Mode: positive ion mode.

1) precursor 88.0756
(58.065 1);
(60.045 1);
(60.081 2) = C3H10N+ (CO lost);
(70.065 22) = C4H8N+ (H2O lost);
(88.076 100) = C4H10NO+ (precursor)
Interpretation: Likely formula C4H9NO ([M+H]+, ion C4H10NO+). Confidence 0.92. It comes off at 770 s.
Possible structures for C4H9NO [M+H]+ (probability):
26% 2-aminobut-3-en-2-ol, C=CC(C)(N)O
11% 3-amino-2-methylprop-2-en-1-ol, CC(=CN)CO
8% 3-aminobut-3-en-2-ol, C=C(N)C(C)O
6% 2-(1-Aziridinyl)ethanol, OCCN1CC1
49% not listed

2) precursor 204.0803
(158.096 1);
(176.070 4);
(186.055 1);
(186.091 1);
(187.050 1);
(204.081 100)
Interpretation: Unknown. It comes off at 775 s.

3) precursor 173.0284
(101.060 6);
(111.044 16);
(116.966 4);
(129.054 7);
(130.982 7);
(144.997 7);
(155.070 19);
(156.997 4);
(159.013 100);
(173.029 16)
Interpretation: Not annotated. It comes off at 775 s.

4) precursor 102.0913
(56.050 3) = C3H6N+ (C2H6O lost);
(57.070 3) = C4H9+ (CH3NO lost);
(58.065 20) = C3H8N+ (C2H4O lost);
(60.044 2) = C2H6NO+ (C3H6 lost);
(72.081 5) = C4H10N+ (CH2O lost);
(74.060 9) = C3H8NO+ (C2H4 lost);
(74.096 34) = C4H12N+ (CO lost);
(85.028 3);
(102.091 100) = C5H12NO+ (precursor)
Interpretation: Composition C5H12NO+; not identified further. Confidence 1.00. It comes off at 772 s.

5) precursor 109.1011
(55.054 5) = C4H7+ (C4H6 lost);
(65.039 3) = C5H5+ (C3H8 lost);
(67.054 81) = C5H7+ (C3H6 lost);
(79.054 11) = C6H7+ (C2H6 lost);
(81.070 41) = C6H9+ (C2H4 lost);
(91.054 6);
(94.041 12);
(95.049 3);
(107.085 3);
(109.101 100) = C8H13+ (precursor)
Interpretation: Composition C8H13+; not identified further. Confidence 1.00. It comes off at 772 s.

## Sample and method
MS platform: Q Exactive HF
Extract: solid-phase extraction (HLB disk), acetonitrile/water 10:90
Method: LC-HRMS Q Exactive HF, positive mode
Material: river surface water
Setting: river, Luxembourg monitoring
Title: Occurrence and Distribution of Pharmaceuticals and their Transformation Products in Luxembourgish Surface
